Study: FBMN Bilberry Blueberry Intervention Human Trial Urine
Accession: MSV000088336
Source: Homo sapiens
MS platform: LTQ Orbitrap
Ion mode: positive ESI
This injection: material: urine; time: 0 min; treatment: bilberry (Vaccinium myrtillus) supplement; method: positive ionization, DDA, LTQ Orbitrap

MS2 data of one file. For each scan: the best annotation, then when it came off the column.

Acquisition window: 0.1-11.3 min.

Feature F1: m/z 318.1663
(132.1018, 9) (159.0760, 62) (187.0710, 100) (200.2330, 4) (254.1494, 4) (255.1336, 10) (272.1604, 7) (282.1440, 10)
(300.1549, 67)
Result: Likely formula C13H23N3O6 ([M+H]+, ion C13H24N3O6+). Estimated probability 0.98. Eluted at 4.0 min.
Fragment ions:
132.1018 C6H14NO2+
159.0760 C6H11N2O3+
187.0710 C7H11N2O4+
254.1494 C12H20N3O3+ (loss of CH2O2 + H2O)
255.1336 C12H19N2O4+ (loss of CH5NO2)
272.1604 C12H22N3O4+ (loss of CH2O2)
282.1440 C13H20N3O4+ (loss of 2 H2O)
300.1549 C13H22N3O5+ (loss of H2O)

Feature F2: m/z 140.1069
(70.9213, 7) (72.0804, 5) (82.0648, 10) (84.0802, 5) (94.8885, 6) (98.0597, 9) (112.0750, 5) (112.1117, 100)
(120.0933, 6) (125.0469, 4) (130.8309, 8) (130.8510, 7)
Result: The ion is C8H14NO+. Estimated probability 0.99. Eluted at 4.0 min.
Fragment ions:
72.0804 C4H10N+ (loss of C4H4O)
82.0648 C5H8N+ (loss of C3H6O)
84.0802 C5H10N+ (loss of C3H4O)
98.0597 C5H8NO+ (loss of C3H6)
112.0750 C6H10NO+ (loss of C2H4)
112.1117 C7H14N+ (loss of CO)

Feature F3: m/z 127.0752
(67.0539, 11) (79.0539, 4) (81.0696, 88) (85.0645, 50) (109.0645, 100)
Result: Likely formula C7H10O2 ([M+H]+, ion C7H11O2+). Estimated probability 0.94. Eluted at 4.1 min.
Candidates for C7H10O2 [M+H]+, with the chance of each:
CC1CC(C)C(=O)C1=O (0.30)
1-Cyclohexene-1-carboxylic acid, O=C(O)C1=CCCCC1 (0.11)
3,4-Dimethyl-1,2-cyclopentanedione, CC1CC(=O)C(=O)C1C (0.05)
3-Methyl-1,2-cyclohexanedione, CC1CCCC(=O)C1=O (0.05)
3,3-dimethylcyclopentane-1,2-dione, CC1(C)CCC(=O)C1=O (0.03)
something else (0.46)
Fragment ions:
67.0539 C5H7+ (loss of C2H4O2)
79.0539 C6H7+ (loss of CH4O2)
81.0696 C6H9+ (loss of CH2O2)
85.0645 C5H9O+ (loss of C2H2O)
109.0645 C7H9O+ (loss of H2O)

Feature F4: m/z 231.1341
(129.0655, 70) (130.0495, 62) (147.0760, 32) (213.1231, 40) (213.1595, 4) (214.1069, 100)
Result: Likely formula C10H18N2O4 ([M+H]+, ion C10H19N2O4+). Class: Carboxylic acids and derivatives. Estimated probability 0.95. Eluted at 3.8 min.
Fragment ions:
129.0655 C5H9N2O2+
130.0495 C5H8NO3+
147.0760 C5H11N2O3+ (loss of C5H8O)
213.1231 C10H17N2O3+ (loss of H2O)
214.1069 C10H16NO4+ (loss of NH3)

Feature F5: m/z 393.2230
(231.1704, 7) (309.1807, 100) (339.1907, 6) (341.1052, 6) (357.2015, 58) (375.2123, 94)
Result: Likely formula C17H32N2O8 ([M+H]+, ion C17H33N2O8+). Estimated probability 0.93. Eluted at 4.2 min.
Fragment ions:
231.1704 C11H23N2O3+
309.1807 C16H25N2O4+ (loss of CH8O4)
339.1907 C17H27N2O5+ (loss of 3 H2O)
357.2015 C17H29N2O6+ (loss of 2 H2O)
375.2123 C17H31N2O7+ (loss of H2O)

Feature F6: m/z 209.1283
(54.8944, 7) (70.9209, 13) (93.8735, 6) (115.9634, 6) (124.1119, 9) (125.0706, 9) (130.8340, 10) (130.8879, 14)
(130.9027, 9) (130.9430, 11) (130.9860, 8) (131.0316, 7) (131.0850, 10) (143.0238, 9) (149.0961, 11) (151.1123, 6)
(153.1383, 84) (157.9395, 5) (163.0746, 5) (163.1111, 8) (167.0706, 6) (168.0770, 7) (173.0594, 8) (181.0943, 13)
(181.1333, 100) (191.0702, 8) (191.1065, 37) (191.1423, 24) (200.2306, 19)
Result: The ion is C11H17N2O2+. Class: Carboxylic acids and derivatives. Estimated probability 0.90. Eluted at 5.4 min.
Fragment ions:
124.1119 C8H14N+ (loss of C3H3NO2)
125.0706 C6H9N2O+ (loss of C5H8O)
131.0850 C10H11+ (loss of CH6N2O2)
149.0961 C10H13O+ (loss of CH4N2O)
151.1123 C10H15O+ (loss of CH2N2O)
153.1383 C9H17N2+ (loss of C2O2)
163.0746 C10H11O2+ (loss of CH6N2)
181.1333 C10H17N2O+ (loss of CO)

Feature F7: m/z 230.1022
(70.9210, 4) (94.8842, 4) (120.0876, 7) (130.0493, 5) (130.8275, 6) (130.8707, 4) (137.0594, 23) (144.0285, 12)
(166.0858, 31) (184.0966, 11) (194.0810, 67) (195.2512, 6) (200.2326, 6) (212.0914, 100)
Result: Likely formula C10H15NO5 ([M+H]+, ion C10H16NO5+). Estimated probability 0.77. Eluted at 4.6 min.
Fragment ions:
130.0493 C5H8NO3+
137.0594 C8H9O2+ (loss of C2H7NO3)
144.0285 C5H6NO4+ (loss of C5H10O)
166.0858 C9H12NO2+ (loss of CH2O2 + H2O)
184.0966 C9H14NO3+ (loss of CH2O2)
194.0810 C10H12NO3+ (loss of 2 H2O)
212.0914 C10H14NO4+ (loss of H2O)

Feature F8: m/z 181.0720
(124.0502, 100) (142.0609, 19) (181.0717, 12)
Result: Likely formula C7H8N4O2 ([M+H]+, ion C7H9N4O2+). Estimated probability 0.98. Eluted at 3.8 min.
Candidates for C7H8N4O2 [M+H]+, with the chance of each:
Theophylline, Cn1c(=O)c2[nH]cnc2n(C)c1=O (0.32)
Paraxanthine, Cn1c(O)nc2ncn(C)c2c1=O (0.14)
Cn1c2ncnc-2c(O)n(C)c1=O (0.08)
something else (0.46)
Fragment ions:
124.0502 C5H6N3O+ (loss of C2H3NO)
142.0609 C5H8N3O2+ (loss of C2HN)
181.0717 C7H9N4O2+ precursor

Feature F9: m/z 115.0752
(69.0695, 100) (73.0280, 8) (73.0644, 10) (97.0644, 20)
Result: The ion is C6H11O2+. Class: Lactones. Estimated probability 1.00. Eluted at 4.7 min.
Fragment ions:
69.0695 C5H9+ (loss of CH2O2)
73.0280 C3H5O2+ (loss of C3H6)
73.0644 C4H9O+ (loss of C2H2O)
97.0644 C6H9O+ (loss of H2O)

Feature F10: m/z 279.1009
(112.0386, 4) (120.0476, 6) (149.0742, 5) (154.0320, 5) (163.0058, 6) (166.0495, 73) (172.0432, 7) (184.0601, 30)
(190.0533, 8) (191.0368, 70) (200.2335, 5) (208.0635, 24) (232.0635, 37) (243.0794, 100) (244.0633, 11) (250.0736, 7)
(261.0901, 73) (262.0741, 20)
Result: Likely formula C10H18N2O5S ([M+H]+, ion C10H19N2O5S+). Estimated probability 0.99. Eluted at 4.6 min.
Fragment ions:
112.0386 C5H6NO2+
120.0476 C4H10NOS+
149.0742 C5H13N2OS+
154.0320 C7H8NOS+
163.0058 C5H7O4S+
166.0495 C8H8NO3+
172.0432 C7H10NO2S+
184.0601 C8H10NO4+ (loss of C2H9NOS)
190.0533 C7H12NO3S+ (loss of C3H7NO2)
191.0368 C7H11O4S+ (loss of C3H8N2O)
208.0635 C7H14NO4S+ (loss of C3H5NO)
232.0635 C9H14NO4S+ (loss of CH5NO)
243.0794 C10H15N2O3S+ (loss of 2 H2O)
244.0633 C10H14NO4S+ (loss of H2O + NH3)
250.0736 C9H16NO5S+ (loss of CH3N)
261.0901 C10H17N2O4S+ (loss of H2O)
262.0741 C10H16NO5S+ (loss of NH3)

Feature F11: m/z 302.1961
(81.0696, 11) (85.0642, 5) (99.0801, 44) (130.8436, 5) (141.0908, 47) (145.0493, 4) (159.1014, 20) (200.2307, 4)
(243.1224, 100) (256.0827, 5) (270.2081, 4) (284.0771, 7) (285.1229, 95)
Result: The ion is C15H28NO5+. Estimated probability 1.00. Eluted at 5.1 min.
Fragment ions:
81.0696 C6H9+
85.0642 C5H9O+
99.0801 C6H11O+
141.0908 C8H13O2+
145.0493 C6H9O4+
159.1014 C8H15O3+
243.1224 C12H19O5+ (loss of C3H9N)
